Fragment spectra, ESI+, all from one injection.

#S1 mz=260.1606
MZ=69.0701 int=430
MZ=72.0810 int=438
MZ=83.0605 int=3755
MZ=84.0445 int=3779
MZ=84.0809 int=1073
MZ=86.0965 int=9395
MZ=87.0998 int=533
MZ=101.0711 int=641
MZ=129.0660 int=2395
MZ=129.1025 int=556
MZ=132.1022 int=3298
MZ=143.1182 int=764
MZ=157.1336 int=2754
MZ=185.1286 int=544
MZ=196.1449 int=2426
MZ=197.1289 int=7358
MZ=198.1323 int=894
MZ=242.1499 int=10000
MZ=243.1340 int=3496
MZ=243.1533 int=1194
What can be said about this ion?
Likely formula C11H21N3O4 ([M+H]+, ion C11H22N3O4+). Class: Carboxylic acids and derivatives. Estimated probability 0.99. It comes off at 0.5 min.
Ranked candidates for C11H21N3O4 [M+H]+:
Gln-Ile, CCC(C)C(NC(=O)C(N)CCC(N)=O)C(=O)O: 0.10
Gln-Leu, CC(C)CC(NC(=O)C(N)CCC(N)=O)C(=O)O: 0.06
something else: 0.84
Peaks:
m/z 243.1340 C11H19N2O4+ (loss of NH3)
m/z 242.1499 C11H20N3O3+ (loss of H2O)
m/z 197.1289 C10H17N2O2+ (loss of CH5NO2)
m/z 196.1449 C10H18N3O+ (loss of CH2O2 + H2O)
m/z 185.1286 C9H17N2O2+ (loss of C2H5NO2)
m/z 157.1336 C8H17N2O+
m/z 143.1182 C7H15N2O+
m/z 132.1022 C6H14NO2+
m/z 129.1025 C6H13N2O+
m/z 129.0660 C5H9N2O2+
m/z 101.0711 C4H9N2O+
m/z 86.0965 C5H12N+
m/z 84.0809 C5H10N+
m/z 84.0445 C4H6NO+
m/z 83.0605 C4H7N2+
m/z 72.0810 C4H10N+
m/z 69.0701 C5H9+

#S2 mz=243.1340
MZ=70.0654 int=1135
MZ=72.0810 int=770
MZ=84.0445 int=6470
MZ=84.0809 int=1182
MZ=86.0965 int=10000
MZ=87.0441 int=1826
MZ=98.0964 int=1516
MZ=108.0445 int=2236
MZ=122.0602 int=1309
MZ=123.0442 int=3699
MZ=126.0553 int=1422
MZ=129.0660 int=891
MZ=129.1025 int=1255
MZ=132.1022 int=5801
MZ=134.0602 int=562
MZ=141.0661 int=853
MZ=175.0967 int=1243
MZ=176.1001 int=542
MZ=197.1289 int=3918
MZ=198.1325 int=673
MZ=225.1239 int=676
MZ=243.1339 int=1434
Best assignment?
Ion formula C11H19N2O4+; adduct and structure open. Class: Carboxylic acids and derivatives. Estimated probability 1.00. It comes off at 0.7 min.
Peaks:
m/z 243.1339 C11H19N2O4+ precursor
m/z 225.1239 C11H17N2O3+ (loss of H2O)
m/z 197.1289 C10H17N2O2+ (loss of CH2O2)
m/z 175.0967 C8H15O4+ (loss of C3H4N2)
m/z 141.0661 C6H9N2O2+
m/z 134.0602 C8H8NO+
m/z 132.1022 C6H14NO2+
m/z 129.1025 C6H13N2O+
m/z 129.0660 C5H9N2O2+
m/z 126.0553 C6H8NO2+
m/z 123.0442 C7H7O2+
m/z 122.0602 C7H8NO+
m/z 108.0445 C6H6NO+
m/z 98.0964 C6H12N+
m/z 87.0441 C4H7O2+
m/z 86.0965 C5H12N+
m/z 84.0809 C5H10N+
m/z 84.0445 C4H6NO+
m/z 72.0810 C4H10N+
m/z 70.0654 C4H8N+

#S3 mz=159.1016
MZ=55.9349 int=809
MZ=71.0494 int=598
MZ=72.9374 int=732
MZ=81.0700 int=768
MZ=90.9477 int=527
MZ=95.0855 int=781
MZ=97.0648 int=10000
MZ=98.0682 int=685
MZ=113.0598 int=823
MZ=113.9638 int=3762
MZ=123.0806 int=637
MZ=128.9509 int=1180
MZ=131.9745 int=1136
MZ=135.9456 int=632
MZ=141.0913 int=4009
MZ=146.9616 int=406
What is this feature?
Likely formula C8H14O3 ([M+H]+, ion C8H15O3+). Estimated probability 0.94. It comes off at 0.7 min.
Peaks:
m/z 141.0913 C8H13O2+ (loss of H2O)
m/z 123.0806 C8H11O+ (loss of 2 H2O)
m/z 113.0598 C6H9O2+ (loss of C2H6O)
m/z 97.0648 C6H9O+ (loss of C2H6O2)
m/z 95.0855 C7H11+ (loss of CH2O2 + H2O)
m/z 81.0700 C6H9+ (loss of C2H6O3)
m/z 71.0494 C4H7O+ (loss of C4H8O2)

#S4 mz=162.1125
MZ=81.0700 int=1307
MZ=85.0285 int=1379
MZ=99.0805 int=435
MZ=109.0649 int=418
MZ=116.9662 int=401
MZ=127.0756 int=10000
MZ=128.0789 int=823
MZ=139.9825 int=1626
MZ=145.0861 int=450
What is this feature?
Likely formula C7H12O3 ([M+NH4]+, ion C7H16NO3+). Estimated probability 0.96. It comes off at 0.6 min.
Peaks:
m/z 145.0861 C7H13O3+ (loss of NH3)
m/z 127.0756 C7H11O2+ (loss of H2O + NH3)
m/z 109.0649 C7H9O+ (loss of 2 H2O + NH3)
m/z 99.0805 C6H11O+ (loss of CH5NO2)
m/z 85.0285 C4H5O2+ (loss of C3H11NO)
m/z 81.0700 C6H9+ (loss of CH7NO3)

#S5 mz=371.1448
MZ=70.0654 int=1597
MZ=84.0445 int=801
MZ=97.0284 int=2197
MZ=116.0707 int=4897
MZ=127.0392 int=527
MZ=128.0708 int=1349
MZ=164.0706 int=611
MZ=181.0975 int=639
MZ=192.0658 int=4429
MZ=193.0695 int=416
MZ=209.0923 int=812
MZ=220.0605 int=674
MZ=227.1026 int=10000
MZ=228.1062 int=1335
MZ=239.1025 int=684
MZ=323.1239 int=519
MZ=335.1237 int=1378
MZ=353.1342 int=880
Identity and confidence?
Ion formula C16H23N2O8+; adduct and structure open. Class: Carboxylic acids and derivatives. Estimated probability 1.00. It comes off at 0.5 min.
Peaks:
m/z 353.1342 C16H21N2O7+ (loss of H2O)
m/z 335.1237 C16H19N2O6+ (loss of 2 H2O)
m/z 323.1239 C15H19N2O6+ (loss of CH4O2)
m/z 239.1025 C11H15N2O4+
m/z 227.1026 C10H15N2O4+
m/z 220.0605 C11H10NO4+
m/z 209.0923 C10H13N2O3+
m/z 192.0658 C10H10NO3+
m/z 181.0975 C9H13N2O2+
m/z 164.0706 C9H10NO2+
m/z 128.0708 C6H10NO2+
m/z 127.0392 C6H7O3+
m/z 116.0707 C5H10NO2+
m/z 97.0284 C5H5O2+
m/z 84.0445 C4H6NO+
m/z 70.0654 C4H8N+

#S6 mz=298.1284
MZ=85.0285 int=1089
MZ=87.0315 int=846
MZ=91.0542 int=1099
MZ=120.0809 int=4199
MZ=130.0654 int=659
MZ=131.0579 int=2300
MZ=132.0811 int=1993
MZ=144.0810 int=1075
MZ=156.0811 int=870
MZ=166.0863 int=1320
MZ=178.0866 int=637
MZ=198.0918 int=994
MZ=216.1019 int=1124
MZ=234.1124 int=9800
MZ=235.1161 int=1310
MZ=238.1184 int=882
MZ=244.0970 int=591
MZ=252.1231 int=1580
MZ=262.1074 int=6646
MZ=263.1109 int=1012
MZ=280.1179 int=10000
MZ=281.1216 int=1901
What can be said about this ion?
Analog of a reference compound (O=CC(NC(Cc1ccccc1)C(=O)O)C(O)C(O)C(O)CO); mass difference -30.0106, -CH2O. Likely C14H19NO6, observed as [M+H]+. The formula is firmer than the structure. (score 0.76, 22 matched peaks). It comes off at 0.6 min.
Peaks:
m/z 280.1179 C14H18NO5+ (loss of H2O)
m/z 262.1074 C14H16NO4+ (loss of 2 H2O)
m/z 252.1231 C13H18NO4+ (loss of CH2O2)
m/z 244.0970 C14H14NO3+ (loss of 3 H2O)
m/z 234.1124 C13H16NO3+ (loss of CH2O2 + H2O)
m/z 216.1019 C13H14NO2+ (loss of CH6O4)
m/z 198.0918 C13H12NO+
m/z 178.0866 C10H12NO2+
m/z 166.0863 C9H12NO2+
m/z 156.0811 C11H10N+
m/z 144.0810 C10H10N+
m/z 132.0811 C9H10N+
m/z 130.0654 C9H8N+
m/z 120.0809 C8H10N+
m/z 91.0542 C7H7+
m/z 85.0285 C4H5O2+

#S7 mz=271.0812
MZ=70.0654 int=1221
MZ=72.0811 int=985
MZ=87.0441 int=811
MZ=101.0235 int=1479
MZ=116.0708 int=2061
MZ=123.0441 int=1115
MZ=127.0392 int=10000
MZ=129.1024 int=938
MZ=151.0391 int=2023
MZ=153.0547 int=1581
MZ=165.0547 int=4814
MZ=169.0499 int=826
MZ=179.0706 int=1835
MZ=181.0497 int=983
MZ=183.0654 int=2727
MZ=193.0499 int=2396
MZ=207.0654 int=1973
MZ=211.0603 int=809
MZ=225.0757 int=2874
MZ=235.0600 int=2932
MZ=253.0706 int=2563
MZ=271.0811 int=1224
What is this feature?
Ion C12H15O7+; neutral C12H14O7, RDBE 6; structure open. It comes off at 0.6 min.
Peaks:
m/z 271.0811 C12H15O7+ precursor
m/z 253.0706 C12H13O6+ (loss of H2O)
m/z 235.0600 C12H11O5+ (loss of 2 H2O)
m/z 225.0757 C11H13O5+ (loss of CH2O2)
m/z 211.0603 C10H11O5+ (loss of C2H4O2)
m/z 207.0654 C11H11O4+ (loss of CH2O2 + H2O)
m/z 193.0499 C10H9O4+ (loss of C2H6O3)
m/z 183.0654 C9H11O4+ (loss of C3H4O3)
m/z 181.0497 C9H9O4+ (loss of C3H6O3)
m/z 179.0706 C10H11O3+ (loss of C2H4O4)
m/z 169.0499 C8H9O4+
m/z 165.0547 C9H9O3+
m/z 153.0547 C8H9O3+
m/z 151.0391 C8H7O3+
m/z 127.0392 C6H7O3+
m/z 123.0441 C7H7O2+
m/z 101.0235 C4H5O3+
m/z 87.0441 C4H7O2+

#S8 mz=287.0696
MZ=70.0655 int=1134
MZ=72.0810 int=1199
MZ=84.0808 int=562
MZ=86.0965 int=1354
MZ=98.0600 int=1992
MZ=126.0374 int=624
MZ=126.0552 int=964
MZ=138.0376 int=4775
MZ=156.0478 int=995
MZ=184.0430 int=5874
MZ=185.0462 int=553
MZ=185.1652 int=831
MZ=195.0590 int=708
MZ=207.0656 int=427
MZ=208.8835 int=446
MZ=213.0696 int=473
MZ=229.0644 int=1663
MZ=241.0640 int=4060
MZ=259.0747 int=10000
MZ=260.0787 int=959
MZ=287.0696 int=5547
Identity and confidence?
Likely formula C11H14N2O5S ([M+H]+, ion C11H15N2O5S+). Estimated probability 0.74. It comes off at 0.7 min.
Peaks:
m/z 287.0696 C11H15N2O5S+ precursor
m/z 259.0747 C10H15N2O4S+ (loss of CO)
m/z 241.0640 C10H13N2O3S+ (loss of CH2O2)
m/z 229.0644 C9H13N2O3S+ (loss of C2H2O2)
m/z 213.0696 C9H13N2O2S+ (loss of C2H2O3)
m/z 207.0656 C11H11O4+ (loss of H4N2OS)
m/z 195.0590 C9H11N2OS+ (loss of C2H4O4)
m/z 184.0430 C8H10NO2S+
m/z 156.0478 C7H10NOS+
m/z 138.0376 C7H8NS+
m/z 126.0552 C6H8NO2+
m/z 126.0374 C6H8NS+
m/z 98.0600 C5H8NO+
m/z 86.0965 C5H12N+
m/z 84.0808 C5H10N+
m/z 72.0810 C4H10N+
m/z 70.0655 C4H8N+

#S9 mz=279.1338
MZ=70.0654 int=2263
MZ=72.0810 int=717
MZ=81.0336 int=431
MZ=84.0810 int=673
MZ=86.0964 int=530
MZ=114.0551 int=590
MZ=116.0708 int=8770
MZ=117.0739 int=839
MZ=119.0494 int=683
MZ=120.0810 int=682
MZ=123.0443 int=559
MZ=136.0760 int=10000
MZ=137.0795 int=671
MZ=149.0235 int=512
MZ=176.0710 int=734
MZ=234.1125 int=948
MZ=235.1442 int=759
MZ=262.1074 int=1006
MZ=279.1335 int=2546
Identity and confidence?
Neutral formula C14H18N2O4 ([M+H]+); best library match tyrosyl-proline, SMILES NC(Cc1ccc(O)cc1)C(=O)N1CCCC1C(=O)O. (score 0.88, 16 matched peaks). It comes off at 0.7 min.
Peaks:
m/z 279.1335 C14H19N2O4+ precursor
m/z 262.1074 C14H16NO4+ (loss of NH3)
m/z 234.1125 C13H16NO3+ (loss of CH3NO)
m/z 149.0235 C8H5O3+
m/z 136.0760 C8H10NO+ tyrosine immonium
m/z 120.0810 C8H10N+ phenylalanine immonium
m/z 119.0494 C8H7O+
m/z 116.0708 C5H10NO2+ (*N1CCCC1C(=O)O)
m/z 114.0551 C5H8NO2+ (*N1CCCC1C(=O)O)
m/z 86.0964 C5H12N+
m/z 84.0810 C5H10N+
m/z 72.0810 C4H10N+
m/z 70.0654 C4H8N+ pyrrolinium (proline/pyrrolidine immonium)

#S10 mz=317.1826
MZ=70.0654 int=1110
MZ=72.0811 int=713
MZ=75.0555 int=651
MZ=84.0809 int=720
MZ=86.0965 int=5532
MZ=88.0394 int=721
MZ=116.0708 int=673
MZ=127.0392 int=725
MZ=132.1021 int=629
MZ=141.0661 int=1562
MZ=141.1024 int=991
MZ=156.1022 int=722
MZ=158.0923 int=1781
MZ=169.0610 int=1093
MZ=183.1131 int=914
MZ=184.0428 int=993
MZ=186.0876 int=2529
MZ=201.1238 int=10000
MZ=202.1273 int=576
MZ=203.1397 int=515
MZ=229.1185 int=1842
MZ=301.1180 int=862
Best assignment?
Likely formula C13H24N4O5 ([M+H]+, ion C13H25N4O5+). Estimated probability 0.91. It comes off at 0.7 min.
Peaks:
m/z 229.1185 C10H17N2O4+ (loss of C3H8N2O)
m/z 203.1397 C9H19N2O3+
m/z 201.1238 C9H17N2O3+
m/z 186.0876 C7H12N3O3+
m/z 183.1131 C9H15N2O2+
m/z 169.0610 C7H9N2O3+
m/z 158.0923 C6H12N3O2+
m/z 156.1022 C8H14NO2+
m/z 141.1024 C7H13N2O+
m/z 141.0661 C6H9N2O2+
m/z 132.1021 C6H14NO2+
m/z 127.0392 C6H7O3+
m/z 116.0708 C5H10NO2+
m/z 88.0394 C3H6NO2+
m/z 86.0965 C5H12N+
m/z 84.0809 C5H10N+
m/z 75.0555 C2H7N2O+
m/z 72.0811 C4H10N+
m/z 70.0654 C4H8N+

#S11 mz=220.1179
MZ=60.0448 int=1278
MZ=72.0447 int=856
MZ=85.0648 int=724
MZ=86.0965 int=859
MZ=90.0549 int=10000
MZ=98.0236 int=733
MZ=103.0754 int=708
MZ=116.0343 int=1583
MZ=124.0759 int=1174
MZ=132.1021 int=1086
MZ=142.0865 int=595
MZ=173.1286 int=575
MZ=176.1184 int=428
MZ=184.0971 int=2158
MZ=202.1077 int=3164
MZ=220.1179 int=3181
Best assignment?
Neutral formula C9H17NO5 ([M+H]+); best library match pantothenic acid, SMILES CC(C)(CO)C(O)C(=O)NCCC(=O)O. Compound class: Organooxygen compounds. It comes off at 0.6 min.
Peaks:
m/z 220.1179 C9H18NO5+ precursor
m/z 202.1077 C9H16NO4+ (loss of H2O)
m/z 184.0971 C9H14NO3+ (loss of 2 H2O)
m/z 142.0865 C7H12NO2+ (loss of C2H6O3)
m/z 124.0759 C7H10NO+ (loss of C2H8O4)
m/z 116.0343 C4H6NO3+ (*C(=O)NCCC(=O)O)
m/z 103.0754 C5H11O2+ (*C(O)C(C)(C)CO)
m/z 98.0236 C4H4NO2+
m/z 90.0549 C3H8NO2+
m/z 86.0965 C5H12N+
m/z 85.0648 C5H9O+
m/z 72.0447 C3H6NO+

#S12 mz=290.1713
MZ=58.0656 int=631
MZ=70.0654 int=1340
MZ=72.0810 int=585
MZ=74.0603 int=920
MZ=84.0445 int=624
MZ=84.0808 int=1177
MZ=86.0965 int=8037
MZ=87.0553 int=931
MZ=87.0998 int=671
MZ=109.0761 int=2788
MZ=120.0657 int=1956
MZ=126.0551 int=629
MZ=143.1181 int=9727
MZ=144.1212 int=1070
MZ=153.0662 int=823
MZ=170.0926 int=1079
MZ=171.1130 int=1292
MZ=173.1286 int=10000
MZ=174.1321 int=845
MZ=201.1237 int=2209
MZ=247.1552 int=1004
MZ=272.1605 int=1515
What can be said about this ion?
Likely formula C12H23N3O5 ([M+H]+, ion C12H24N3O5+). Class: Carboxylic acids and derivatives. Estimated probability 0.95. It comes off at 0.6 min.
Ranked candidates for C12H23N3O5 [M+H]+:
Leu-Ser-Ala, CC(C)CC(N)C(=O)NC(CO)C(=O)NC(C)C(=O)O: 0.08
Ser-Leu-Ala, CC(C)CC(NC(=O)C(N)CO)C(=O)NC(C)C(=O)O: 0.07
Gly-Leu-Thr, CC(C)CC(NC(=O)CN)C(=O)NC(C(=O)O)C(C)O: 0.06
something else: 0.79
Peaks:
m/z 272.1605 C12H22N3O4+ (loss of H2O)
m/z 201.1237 C9H17N2O3+ (loss of C3H7NO2)
m/z 173.1286 C8H17N2O2+
m/z 171.1130 C8H15N2O2+
m/z 170.0926 C7H12N3O2+
m/z 153.0662 C7H9N2O2+
m/z 143.1181 C7H15N2O+
m/z 126.0551 C6H8NO2+
m/z 120.0657 C4H10NO3+
m/z 109.0761 C6H9N2+
m/z 87.0553 C3H7N2O+
m/z 86.0965 C5H12N+
m/z 84.0808 C5H10N+
m/z 84.0445 C4H6NO+
m/z 74.0603 C3H8NO+
m/z 72.0810 C4H10N+
m/z 70.0654 C4H8N+
m/z 58.0656 C3H8N+

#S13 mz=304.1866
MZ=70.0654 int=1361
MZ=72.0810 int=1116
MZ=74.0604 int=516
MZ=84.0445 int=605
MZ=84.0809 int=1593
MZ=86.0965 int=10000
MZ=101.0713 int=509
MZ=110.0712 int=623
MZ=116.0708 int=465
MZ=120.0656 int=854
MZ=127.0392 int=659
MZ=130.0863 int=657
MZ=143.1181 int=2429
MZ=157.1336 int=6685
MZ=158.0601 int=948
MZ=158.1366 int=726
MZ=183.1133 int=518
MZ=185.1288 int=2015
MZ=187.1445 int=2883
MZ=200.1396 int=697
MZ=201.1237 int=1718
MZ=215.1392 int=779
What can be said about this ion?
Likely formula C13H25N3O5 ([M+H]+, ion C13H26N3O5+). Estimated probability 0.98. It comes off at 0.5 min.
Ranked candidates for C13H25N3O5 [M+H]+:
Ile-Ala-Thr, CCC(C)C(N)C(=O)NC(C)C(=O)NC(C(=O)O)C(C)O: 0.24
Leu-Ala-Thr, CC(C)CC(N)C(=O)NC(C)C(=O)NC(C(=O)O)C(C)O: 0.06
something else: 0.70
Peaks:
m/z 215.1392 C10H19N2O3+ (loss of C3H7NO2)
m/z 201.1237 C9H17N2O3+
m/z 200.1396 C9H18N3O2+
m/z 187.1445 C9H19N2O2+
m/z 185.1288 C9H17N2O2+
m/z 183.1133 C9H15N2O2+
m/z 158.0601 C10H8NO+
m/z 157.1336 C8H17N2O+
m/z 143.1181 C7H15N2O+
m/z 130.0863 C6H12NO2+
m/z 127.0392 C6H7O3+
m/z 120.0656 C4H10NO3+
m/z 116.0708 C5H10NO2+
m/z 110.0712 C5H8N3+
m/z 101.0713 C4H9N2O+
m/z 86.0965 C5H12N+
m/z 84.0809 C5H10N+
m/z 84.0445 C4H6NO+
m/z 74.0604 C3H8NO+
m/z 72.0810 C4H10N+
m/z 70.0654 C4H8N+

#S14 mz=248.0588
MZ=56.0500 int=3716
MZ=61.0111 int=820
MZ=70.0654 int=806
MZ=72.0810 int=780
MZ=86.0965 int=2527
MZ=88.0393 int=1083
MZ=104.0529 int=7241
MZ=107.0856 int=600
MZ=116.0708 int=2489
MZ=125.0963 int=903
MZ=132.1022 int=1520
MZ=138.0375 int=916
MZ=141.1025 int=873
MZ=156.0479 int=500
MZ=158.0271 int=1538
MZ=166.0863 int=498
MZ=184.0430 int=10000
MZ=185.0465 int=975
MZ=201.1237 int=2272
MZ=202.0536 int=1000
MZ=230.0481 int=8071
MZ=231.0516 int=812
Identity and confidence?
Likely formula C9H13NO5S ([M+H]+, ion C9H14NO5S+). Estimated probability 0.91. It comes off at 0.6 min.
Ranked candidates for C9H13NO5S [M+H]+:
CSCCC(NC(=O)C=CC(=O)O)C(=O)O: 0.33
C=C(C(=O)O)C(=O)NC(CCSC)C(=O)O (in silico): 0.04
something else: 0.63
Peaks:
m/z 230.0481 C9H12NO4S+ (loss of H2O)
m/z 202.0536 C8H12NO3S+ (loss of CH2O2)
m/z 184.0430 C8H10NO2S+ (loss of CH2O2 + H2O)
m/z 166.0863 C9H12NO2+ (loss of H2O3S)
m/z 158.0271 C6H8NO2S+ (loss of C3H6O3)
m/z 156.0479 C7H10NOS+ (loss of C2H4O4)
m/z 138.0375 C7H8NS+
m/z 132.1022 C6H14NO2+
m/z 125.0963 C8H13O+
m/z 116.0708 C5H10NO2+
m/z 107.0856 C8H11+
m/z 104.0529 C4H10NS+
m/z 88.0393 C3H6NO2+
m/z 86.0965 C5H12N+
m/z 72.0810 C4H10N+
m/z 70.0654 C4H8N+
m/z 61.0111 C2H5S+
m/z 56.0500 C3H6N+

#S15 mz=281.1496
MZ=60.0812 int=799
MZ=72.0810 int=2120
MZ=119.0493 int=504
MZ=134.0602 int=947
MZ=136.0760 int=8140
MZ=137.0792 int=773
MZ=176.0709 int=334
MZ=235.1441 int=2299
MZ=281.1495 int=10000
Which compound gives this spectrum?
Ion formula C14H21N2O4+; adduct and structure open. Class: Carboxylic acids and derivatives. Estimated probability 1.00. It comes off at 0.6 min.
Ranked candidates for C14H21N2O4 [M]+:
C[N+](C)(C)CC(=O)NC(Cc1ccc(O)cc1)C(=O)O: 0.30
something else: 0.70
Peaks:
m/z 281.1495 C14H21N2O4+ precursor
m/z 235.1441 C13H19N2O2+ (loss of CH2O2)
m/z 176.0709 C10H10NO2+
m/z 136.0760 C8H10NO+
m/z 134.0602 C8H8NO+
m/z 119.0493 C8H7O+
m/z 72.0810 C4H10N+
m/z 60.0812 C3H10N+

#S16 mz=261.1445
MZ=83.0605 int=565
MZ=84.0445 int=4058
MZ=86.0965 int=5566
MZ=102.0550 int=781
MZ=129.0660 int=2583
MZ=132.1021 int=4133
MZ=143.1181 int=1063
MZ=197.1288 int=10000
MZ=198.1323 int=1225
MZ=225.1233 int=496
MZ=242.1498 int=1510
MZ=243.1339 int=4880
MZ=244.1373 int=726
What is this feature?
Likely formula C11H20N2O5 ([M+H]+, ion C11H21N2O5+). Class: Carboxylic acids and derivatives. Estimated probability 0.99. It comes off at 0.6 min.
Ranked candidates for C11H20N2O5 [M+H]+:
glutamylisoleucine, CCC(C)C(NC(=O)C(N)CCC(=O)O)C(=O)O: 0.43
Glu-Leu, CC(C)CC(NC(=O)C(N)CCC(=O)O)C(=O)O: 0.03
gamma-Glu-Ile, CCC(C)C(NC(=O)CCC(N)C(=O)O)C(=O)O: 0.03
something else: 0.51
Peaks:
m/z 243.1339 C11H19N2O4+ (loss of H2O)
m/z 225.1233 C11H17N2O3+ (loss of 2 H2O)
m/z 197.1288 C10H17N2O2+ (loss of CH2O2 + H2O)
m/z 143.1181 C7H15N2O+
m/z 132.1021 C6H14NO2+
m/z 129.0660 C5H9N2O2+
m/z 102.0550 C4H8NO2+
m/z 86.0965 C5H12N+
m/z 84.0445 C4H6NO+
m/z 83.0605 C4H7N2+

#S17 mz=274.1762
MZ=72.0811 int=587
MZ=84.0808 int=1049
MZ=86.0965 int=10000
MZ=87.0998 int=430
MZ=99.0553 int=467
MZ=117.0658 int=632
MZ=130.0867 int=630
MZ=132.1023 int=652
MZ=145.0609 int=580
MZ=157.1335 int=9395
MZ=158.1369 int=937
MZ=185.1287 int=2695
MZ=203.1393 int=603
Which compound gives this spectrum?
Likely formula C12H23N3O4 ([M+H]+, ion C12H24N3O4+). Class: Polypeptides. Estimated probability 0.97. It comes off at 0.6 min.
Ranked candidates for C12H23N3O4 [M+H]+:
Ile-Ala-Ala, CCC(C)C(N)C(=O)NC(C)C(=O)NC(C)C(=O)O: 0.15
Leu-Ala-Ala, CC(C)CC(N)C(=O)NC(C)C(=O)NC(C)C(=O)O: 0.11
something else: 0.74
Peaks:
m/z 203.1393 C9H19N2O3+ (loss of C3H5NO)
m/z 185.1287 C9H17N2O2+ (loss of C3H7NO2)
m/z 157.1335 C8H17N2O+
m/z 145.0609 C5H9N2O3+
m/z 132.1023 C6H14NO2+
m/z 130.0867 C6H12NO2+
m/z 117.0658 C4H9N2O2+
m/z 99.0553 C4H7N2O+
m/z 86.0965 C5H12N+
m/z 84.0808 C5H10N+
m/z 72.0811 C4H10N+

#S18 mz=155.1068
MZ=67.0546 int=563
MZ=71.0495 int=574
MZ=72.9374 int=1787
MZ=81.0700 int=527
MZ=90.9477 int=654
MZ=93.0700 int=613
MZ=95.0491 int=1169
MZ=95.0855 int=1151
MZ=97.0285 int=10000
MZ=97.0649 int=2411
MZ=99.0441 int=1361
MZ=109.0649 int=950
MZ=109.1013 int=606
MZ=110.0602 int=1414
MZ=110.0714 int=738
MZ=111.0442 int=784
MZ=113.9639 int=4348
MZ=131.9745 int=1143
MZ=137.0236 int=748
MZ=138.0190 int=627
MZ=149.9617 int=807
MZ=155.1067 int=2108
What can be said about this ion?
Likely formula C9H14O2 ([M+H]+, ion C9H15O2+). Estimated probability 0.91. It comes off at 0.6 min.
Ranked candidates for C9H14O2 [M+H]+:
4-methyloct-3-ene-2,7-dione, CC(=O)C=C(C)CCC(C)=O: 0.06
3-methyloct-3-ene-2,7-dione, CC(=O)CCC=C(C)C(C)=O: 0.06
something else: 0.88
Peaks:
m/z 155.1067 C9H15O2+ precursor
m/z 111.0442 C6H7O2+ (loss of C3H8)
m/z 109.1013 C8H13+ (loss of CH2O2)
m/z 109.0649 C7H9O+ (loss of C2H6O)
m/z 99.0441 C5H7O2+ (loss of C4H8)
m/z 97.0649 C6H9O+ (loss of C3H6O)
m/z 97.0285 C5H5O2+ (loss of C4H10)
m/z 95.0855 C7H11+ (loss of C2H4O2)
m/z 95.0491 C6H7O+ (loss of C3H8O)
m/z 93.0700 C7H9+ (loss of C2H6O2)
m/z 81.0700 C6H9+ (loss of C3H6O2)
m/z 71.0495 C4H7O+ (loss of C5H8O)
m/z 67.0546 C5H7+ (loss of C4H8O2)

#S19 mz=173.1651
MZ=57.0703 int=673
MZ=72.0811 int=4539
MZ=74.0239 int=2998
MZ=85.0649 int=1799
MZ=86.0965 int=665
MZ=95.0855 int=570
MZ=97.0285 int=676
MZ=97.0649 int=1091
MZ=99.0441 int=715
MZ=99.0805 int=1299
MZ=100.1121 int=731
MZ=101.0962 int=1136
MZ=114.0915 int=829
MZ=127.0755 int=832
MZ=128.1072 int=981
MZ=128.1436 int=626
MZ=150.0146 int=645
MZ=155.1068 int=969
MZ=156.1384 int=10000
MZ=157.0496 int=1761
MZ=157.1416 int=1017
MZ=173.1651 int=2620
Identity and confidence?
Likely formula C9H20N2O ([M+H]+, ion C9H21N2O+). Estimated probability 0.96. It comes off at 0.6 min.
Peaks:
m/z 173.1651 C9H21N2O+ precursor
m/z 156.1384 C9H18NO+ (loss of NH3)
m/z 128.1436 C8H18N+ (loss of CH3NO)
m/z 128.1072 C7H14NO+ (loss of C2H7N)
m/z 114.0915 C6H12NO+ (loss of C3H9N)
m/z 101.0962 C6H13O+ (loss of C3H8N2)
m/z 100.1121 C6H14N+ (loss of C3H7NO)
m/z 99.0805 C6H11O+ (loss of C3H10N2)
m/z 95.0855 C7H11+ (loss of C2H10N2O)
m/z 86.0965 C5H12N+ (loss of C4H9NO)
m/z 85.0649 C5H9O+ (loss of C4H12N2)
m/z 72.0811 C4H10N+
m/z 57.0703 C4H9+

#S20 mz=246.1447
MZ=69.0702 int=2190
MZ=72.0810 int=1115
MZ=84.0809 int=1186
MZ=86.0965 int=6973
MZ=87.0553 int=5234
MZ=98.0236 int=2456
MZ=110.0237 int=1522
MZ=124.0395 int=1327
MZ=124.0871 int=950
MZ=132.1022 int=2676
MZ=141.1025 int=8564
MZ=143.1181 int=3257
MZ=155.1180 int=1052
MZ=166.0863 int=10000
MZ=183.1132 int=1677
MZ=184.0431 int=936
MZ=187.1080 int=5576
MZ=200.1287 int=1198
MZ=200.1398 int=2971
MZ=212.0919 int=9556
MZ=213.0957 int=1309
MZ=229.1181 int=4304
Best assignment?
Likely formula C10H19N3O4 ([M+H]+, ion C10H20N3O4+). Class: Carboxylic acids and derivatives. Estimated probability 0.97. It comes off at 0.5 min.
Ranked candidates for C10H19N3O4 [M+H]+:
Asparaginyl-Isoleucine, CCC(C)C(NC(=O)C(N)CC(N)=O)C(=O)O: 0.18
Asn-Leu, CC(C)CC(NC(=O)C(N)CC(N)=O)C(=O)O: 0.04
something else: 0.78
Peaks:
m/z 229.1181 C10H17N2O4+ (loss of NH3)
m/z 200.1398 C9H18N3O2+ (loss of CH2O2)
m/z 187.1080 C8H15N2O3+ (loss of C2H5NO)
m/z 183.1132 C9H15N2O2+ (loss of CH5NO2)
m/z 166.0863 C9H12NO2+ (loss of CH8N2O2)
m/z 155.1180 C8H15N2O+ (loss of C2H5NO3)
m/z 143.1181 C7H15N2O+
m/z 141.1025 C7H13N2O+
m/z 132.1022 C6H14NO2+
m/z 124.0871 C6H10N3+
m/z 124.0395 C6H6NO2+
m/z 110.0237 C5H4NO2+
m/z 98.0236 C4H4NO2+
m/z 87.0553 C3H7N2O+
m/z 86.0965 C5H12N+
m/z 84.0809 C5H10N+
m/z 72.0810 C4H10N+
m/z 69.0702 C5H9+

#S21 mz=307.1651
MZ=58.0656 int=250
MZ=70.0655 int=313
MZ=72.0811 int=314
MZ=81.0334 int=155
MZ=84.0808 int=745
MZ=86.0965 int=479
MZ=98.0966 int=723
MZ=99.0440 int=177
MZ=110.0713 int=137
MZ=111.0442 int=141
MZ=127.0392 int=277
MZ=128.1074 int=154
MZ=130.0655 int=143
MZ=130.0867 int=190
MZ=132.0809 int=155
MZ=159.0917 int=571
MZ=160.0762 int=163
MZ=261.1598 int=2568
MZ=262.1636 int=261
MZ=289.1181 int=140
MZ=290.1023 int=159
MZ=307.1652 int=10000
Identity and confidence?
Ion formula C16H23N2O4+; adduct and structure open. Estimated probability 0.94. It comes off at 0.7 min.
Ranked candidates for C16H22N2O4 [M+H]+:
Metacytofilin, CNC1(CC(C)C)OC(=O)C(O)(Cc2ccccc2)NC1=O: 0.44
NC1(C(=O)NC(Cc2ccc(O)cc2)C(=O)O)CCCCC1 (in silico): 0.03
something else: 0.53
Peaks:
m/z 307.1652 C16H23N2O4+ precursor
m/z 261.1598 C15H21N2O2+ (loss of CH2O2)
m/z 160.0762 C10H10NO+
m/z 159.0917 C10H11N2+
m/z 132.0809 C9H10N+
m/z 130.0867 C6H12NO2+
m/z 130.0655 C9H8N+
m/z 128.1074 C7H14NO+
m/z 127.0392 C6H7O3+
m/z 111.0442 C6H7O2+
m/z 99.0440 C5H7O2+
m/z 98.0966 C6H12N+
m/z 86.0965 C5H12N+
m/z 84.0808 C5H10N+
m/z 81.0334 C5H5O+
m/z 72.0811 C4H10N+
m/z 70.0655 C4H8N+
m/z 58.0656 C3H8N+

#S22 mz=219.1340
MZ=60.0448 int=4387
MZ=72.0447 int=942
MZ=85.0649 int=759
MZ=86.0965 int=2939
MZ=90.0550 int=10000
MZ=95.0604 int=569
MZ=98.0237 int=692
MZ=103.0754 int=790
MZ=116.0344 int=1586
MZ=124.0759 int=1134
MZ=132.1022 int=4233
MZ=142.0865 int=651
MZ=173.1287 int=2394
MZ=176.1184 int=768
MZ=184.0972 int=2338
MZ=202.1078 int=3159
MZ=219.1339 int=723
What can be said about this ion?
Likely formula C9H18N2O4 ([M+H]+, ion C9H19N2O4+). Estimated probability 0.96. It comes off at 0.6 min.
Ranked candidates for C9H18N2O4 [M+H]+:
Pantothenamide, CC(C)(CO)C(O)C(=O)NCCC(N)=O: 0.47
CC(C)(CN)C(O)C(=O)NCCC(=O)O: 0.04
something else: 0.49
Peaks:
m/z 219.1339 C9H19N2O4+ precursor
m/z 202.1078 C9H16NO4+ (loss of NH3)
m/z 184.0972 C9H14NO3+ (loss of H2O + NH3)
m/z 173.1287 C8H17N2O2+ (loss of CH2O2)
m/z 142.0865 C7H12NO2+ (loss of C2H7NO2)
m/z 132.1022 C6H14NO2+ (loss of C3H5NO2)
m/z 124.0759 C7H10NO+ (loss of C2H9NO3)
m/z 116.0344 C4H6NO3+
m/z 103.0754 C5H11O2+
m/z 98.0237 C4H4NO2+
m/z 95.0604 C5H7N2+
m/z 90.0550 C3H8NO2+
m/z 86.0965 C5H12N+
m/z 85.0649 C5H9O+
m/z 72.0447 C3H6NO+
m/z 60.0448 C2H6NO+

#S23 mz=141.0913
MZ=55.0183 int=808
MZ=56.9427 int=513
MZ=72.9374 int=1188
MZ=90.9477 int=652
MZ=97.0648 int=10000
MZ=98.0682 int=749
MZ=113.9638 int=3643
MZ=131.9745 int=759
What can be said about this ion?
Ion formula C8H13O2+; adduct and structure open. Estimated probability 1.00. It comes off at 0.7 min.
Ranked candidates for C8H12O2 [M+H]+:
ethenyl hex-2-enoate, C=COC(=O)C=CCCC: 0.23
6-ethenoxyhex-1-en-3-one, C=COCCCC(=O)C=C: 0.07
CCCC=CC(=O)CC=O (in silico): 0.05
5-oxooct-6-enal, CC=CC(=O)CCCC=O: 0.04
ethenyl 4-methylpent-2-enoate, C=COC(=O)C=CC(C)C: 0.04
something else: 0.57
Peaks:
m/z 97.0648 C6H9O+ (loss of C2H4O)
m/z 55.0183 C3H3O+ (loss of C5H10O)

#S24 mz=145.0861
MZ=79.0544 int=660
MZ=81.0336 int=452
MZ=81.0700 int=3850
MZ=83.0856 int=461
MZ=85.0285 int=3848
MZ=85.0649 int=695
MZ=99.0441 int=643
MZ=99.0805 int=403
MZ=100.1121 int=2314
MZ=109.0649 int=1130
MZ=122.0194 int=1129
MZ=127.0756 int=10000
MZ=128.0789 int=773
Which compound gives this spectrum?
Likely formula C7H12O3 ([M+H]+, ion C7H13O3+). Estimated probability 0.96. It comes off at 0.6 min.
Ranked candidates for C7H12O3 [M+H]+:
3-(oxolan-2-yl)propanoic acid, O=C(O)CCC1CCCO1: 0.06
5-(2-hydroxypropyl)oxolan-2-one, CC(O)CC1CCC(=O)O1: 0.04
something else: 0.90
Peaks:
m/z 127.0756 C7H11O2+ (loss of H2O)
m/z 109.0649 C7H9O+ (loss of 2 H2O)
m/z 99.0805 C6H11O+ (loss of CH2O2)
m/z 99.0441 C5H7O2+ (loss of C2H6O)
m/z 85.0649 C5H9O+ (loss of C2H4O2)
m/z 85.0285 C4H5O2+ (loss of C3H8O)
m/z 83.0856 C6H11+ (loss of CH2O3)
m/z 81.0700 C6H9+ (loss of CH2O2 + H2O)
m/z 81.0336 C5H5O+ (loss of C2H8O2)
m/z 79.0544 C6H7+ (loss of CH6O3)

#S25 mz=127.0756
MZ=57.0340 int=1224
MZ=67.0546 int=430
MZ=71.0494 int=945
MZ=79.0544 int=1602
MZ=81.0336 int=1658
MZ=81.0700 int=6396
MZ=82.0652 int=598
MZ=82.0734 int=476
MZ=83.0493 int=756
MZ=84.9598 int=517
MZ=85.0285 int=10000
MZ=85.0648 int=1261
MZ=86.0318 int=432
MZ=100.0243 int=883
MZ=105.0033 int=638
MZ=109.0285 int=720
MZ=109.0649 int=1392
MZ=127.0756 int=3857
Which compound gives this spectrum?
Ion formula C7H11O2+; adduct and structure open. Estimated probability 1.00. It comes off at 0.6 min.
Peaks:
m/z 127.0756 C7H11O2+ precursor
m/z 109.0649 C7H9O+ (loss of H2O)
m/z 85.0648 C5H9O+ (loss of C2H2O)
m/z 85.0285 C4H5O2+ (loss of C3H6)
m/z 83.0493 C5H7O+ (loss of C2H4O)
m/z 81.0700 C6H9+ (loss of CH2O2)
m/z 81.0336 C5H5O+ (loss of C2H6O)
m/z 79.0544 C6H7+ (loss of CH4O2)
m/z 71.0494 C4H7O+ (loss of C3H4O)
m/z 67.0546 C5H7+ (loss of C2H4O2)
m/z 57.0340 C3H5O+ (loss of C4H6O)
